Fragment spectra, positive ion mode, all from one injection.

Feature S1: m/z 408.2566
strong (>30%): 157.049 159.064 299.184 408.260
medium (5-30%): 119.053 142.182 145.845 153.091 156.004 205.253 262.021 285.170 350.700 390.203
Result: C19H38NO8+; most likely C19H34O8 as [M+NH4]+. No structure assigned. Another ion of the same compound would help confirm this. (p = 0.92). Observed at 17.4 min.

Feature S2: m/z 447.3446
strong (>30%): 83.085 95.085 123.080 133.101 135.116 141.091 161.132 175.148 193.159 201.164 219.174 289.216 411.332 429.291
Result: The ion is C28H47O4+. (p = 0.99). Observed at 18.7 min.

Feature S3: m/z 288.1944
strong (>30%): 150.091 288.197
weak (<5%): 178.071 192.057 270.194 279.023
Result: The ion is C18H26NO2+. (p = 0.98). Observed at 19.3 min.

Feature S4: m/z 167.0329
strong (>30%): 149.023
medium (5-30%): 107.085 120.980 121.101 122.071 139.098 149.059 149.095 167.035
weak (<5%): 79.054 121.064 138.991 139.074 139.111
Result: Fragments: 149.023 C8H5O3+, 79.054 C6H7+. C8H7O4+; most likely C8H6O4 as [M+H]+. No structure assigned. (p = 0.95). Observed at 17.6 min.
Candidates for C8H6O4 [M+H]+, with the chance of each: 0.30 Terephthalic acid, O=C(O)c1ccc(C(=O)O)cc1; 0.04 Piperonylic Acid, O=C(O)c1ccc2c(c1)OCO2; 0.66 not listed

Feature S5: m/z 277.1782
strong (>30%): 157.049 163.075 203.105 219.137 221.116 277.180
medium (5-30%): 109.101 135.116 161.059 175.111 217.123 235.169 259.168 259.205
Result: Assigned ions: 259.168 C17H23O2+, 221.116 C13H17O3+, 219.137 C14H19O2+, 203.105 C13H15O2+, 163.075 C10H11O2+, 161.059 C10H9O2+. The ion is C17H25O3+. (p = 1.00). Observed at 18.3 min.

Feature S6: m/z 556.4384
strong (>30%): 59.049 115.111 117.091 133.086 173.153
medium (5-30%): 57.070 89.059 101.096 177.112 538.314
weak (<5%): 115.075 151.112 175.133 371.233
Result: Peaks explained: 173.153 C10H21O2+, 115.111 C7H15O+, 59.049 C3H7O+. C28H62NO9+; most likely C28H58O9 as [M+NH4]+. No structure assigned. (p = 0.95). Observed at 19.0 min.
Candidates for C28H58O9 [M+NH4]+, with the chance of each: 0.49 CCCCOCC(C)OCC(C)OCC(C)OCC(C)OCC(C)OCC(C)OCC(C)OCC(C)O; 0.08 CCCCOC(C)COC(C)COC(C)COC(C)COC(C)COC(C)COC(C)COC(C)CO; 0.43 not listed

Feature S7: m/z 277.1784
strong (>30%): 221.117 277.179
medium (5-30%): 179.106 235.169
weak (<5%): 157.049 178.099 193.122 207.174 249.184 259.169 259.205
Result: Peaks explained: 235.169 C15H23O2+, 221.117 C13H17O3+. The ion is C17H25O3+. (p = 1.00). Observed at 17.9 min.

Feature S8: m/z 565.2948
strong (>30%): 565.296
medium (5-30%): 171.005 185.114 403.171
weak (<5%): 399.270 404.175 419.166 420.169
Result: C28H46NaO10+; most likely C28H46O10 as [M+Na]+. No structure assigned. (p = 0.99). Observed at 19.0 min.

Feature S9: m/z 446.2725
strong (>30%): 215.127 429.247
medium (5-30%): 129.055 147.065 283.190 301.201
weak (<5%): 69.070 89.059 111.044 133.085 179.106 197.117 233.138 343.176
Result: Main product ions: 429.247 C22H37O8+, 215.127 C11H19O4+, 147.065 C6H11O4+. The ion is C22H40NO8+. (p = 1.00). Observed at 18.1 min.

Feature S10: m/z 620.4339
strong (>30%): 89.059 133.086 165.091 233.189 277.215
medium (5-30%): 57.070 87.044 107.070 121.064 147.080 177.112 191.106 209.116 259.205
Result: Main product ions: 277.215 C18H29O2+, 233.189 C16H25O+, 133.086 C6H13O3+, 89.059 C4H9O2+. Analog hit: Nonoxynol-9 | CCCCCCCCCc1ccc(OCCOCCOCCOCCOCCOCCOCCOCCOCCO)cc1 | [M+NH4]+ | delta -14.0157 | -CH2. (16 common, 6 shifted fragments) Ion C32H62NO10+, neutral C32H58O10. Reads as one CH2 fewer (demethylated form or lower homolog). The link is tentative. Observed at 18.5 min.

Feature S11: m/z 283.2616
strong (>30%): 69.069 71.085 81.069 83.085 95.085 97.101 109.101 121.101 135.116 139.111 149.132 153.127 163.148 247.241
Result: Main product ions: 247.241 C18H31+, 149.132 C11H17+, 135.116 C10H15+, 97.101 C7H13+. The ion is C18H35O2+. (p = 1.00). Observed at 19.2 min.

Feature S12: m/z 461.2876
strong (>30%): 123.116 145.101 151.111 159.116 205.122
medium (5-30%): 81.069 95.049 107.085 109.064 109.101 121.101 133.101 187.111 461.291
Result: Assigned ions: 205.122 C13H17O2+, 151.111 C10H15O+, 145.101 C11H13+, 123.116 C9H15+. The ion is C27H41O6+. (p = 0.98). Observed at 18.1 min.

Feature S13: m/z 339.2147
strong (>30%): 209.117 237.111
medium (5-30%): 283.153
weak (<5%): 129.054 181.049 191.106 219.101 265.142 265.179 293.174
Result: The ion is C19H31O5+. (p = 0.98). Observed at 18.3 min.

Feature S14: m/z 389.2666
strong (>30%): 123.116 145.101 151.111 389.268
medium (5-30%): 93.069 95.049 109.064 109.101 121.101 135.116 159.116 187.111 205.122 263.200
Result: Fragments: 151.111 C10H15O+, 145.101 C11H13+, 123.116 C9H15+, 121.101 C9H13+. The ion is C24H37O4+. (p = 1.00). Observed at 17.8 min.

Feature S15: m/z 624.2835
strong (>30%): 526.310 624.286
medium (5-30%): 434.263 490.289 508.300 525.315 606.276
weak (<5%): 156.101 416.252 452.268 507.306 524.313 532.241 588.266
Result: Main product ions: 526.310 C35H41FNO2+, 508.300 C32H40F2NO2+. Best formula C35H40F3N3O2S as [M+H]+; not identified further. Observed at 17.8 min.

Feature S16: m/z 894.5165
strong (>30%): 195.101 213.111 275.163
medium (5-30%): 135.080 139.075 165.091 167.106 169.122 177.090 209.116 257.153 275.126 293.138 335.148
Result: Peaks explained: 275.163 C17H23O3+, 257.153 C17H21O2+, 213.111 C11H17O4+, 195.101 C11H15O3+. The ion is C47H76NO15+. (p = 1.00). Observed at 18.0 min.

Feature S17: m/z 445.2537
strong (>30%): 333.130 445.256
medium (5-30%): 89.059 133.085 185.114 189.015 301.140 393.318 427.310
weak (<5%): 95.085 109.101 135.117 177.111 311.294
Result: Fragment formulas: 333.130 C16H22NaO6+, 301.140 C16H22NaO4+, 189.015 C8H6NaO4+, 185.114 C8H18NaO3+. C24H38NaO6+; most likely C24H38O6 as [M+Na]+. No structure assigned. (p = 0.91). Observed at 18.7 min.

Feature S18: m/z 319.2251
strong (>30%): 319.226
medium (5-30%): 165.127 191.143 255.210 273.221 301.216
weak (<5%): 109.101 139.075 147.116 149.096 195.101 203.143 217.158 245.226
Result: Assigned ions: 301.216 C20H29O2+, 273.221 C19H29O+, 255.210 C19H27+, 191.143 C13H19O+, 165.127 C11H17O+, 149.096 C10H13O+. C20H31O3+; most likely C20H30O3 as [M+H]+. No structure assigned. (p = 0.95). Observed at 18.2 min.

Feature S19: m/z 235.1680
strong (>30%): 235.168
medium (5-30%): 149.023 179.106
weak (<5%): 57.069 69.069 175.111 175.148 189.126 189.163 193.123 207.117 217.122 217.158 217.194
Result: Assigned ions: 217.158 C15H21O+, 179.106 C11H15O2+, 175.111 C12H15O+, 69.069 C5H9+. The ion is C15H23O2+. (p = 0.99). Observed at 18.4 min.
Candidates for C15H22O2 [M+H]+, with the chance of each: 0.17 Petasol, C=C(C)C1CC2(C)C(=CC1=O)CCC(O)C2C; 0.83 not listed

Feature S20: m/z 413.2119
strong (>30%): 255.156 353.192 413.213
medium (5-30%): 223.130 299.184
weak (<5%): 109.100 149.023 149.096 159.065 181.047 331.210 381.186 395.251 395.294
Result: Fragment formulas: 353.192 C17H30NaO6+, 255.156 C12H24NaO4+. C19H34NaO8+; most likely C19H34O8 as [M+Na]+. No structure assigned. (p = 0.99). Observed at 17.4 min.
Candidates for C19H34O8 [M+Na]+, with the chance of each: 0.16 COC(CCCCCCCCC(=O)OC(COC(C)=O)COC(C)=O)OC (in silico); 0.03 COC(CCCCCCCCC(=O)OCC(COC(C)=O)OC(C)=O)OC (in silico); 0.81 not listed

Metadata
Source given for the study: environmental samples
Instrument: LTQ Orbitrap Elite
Study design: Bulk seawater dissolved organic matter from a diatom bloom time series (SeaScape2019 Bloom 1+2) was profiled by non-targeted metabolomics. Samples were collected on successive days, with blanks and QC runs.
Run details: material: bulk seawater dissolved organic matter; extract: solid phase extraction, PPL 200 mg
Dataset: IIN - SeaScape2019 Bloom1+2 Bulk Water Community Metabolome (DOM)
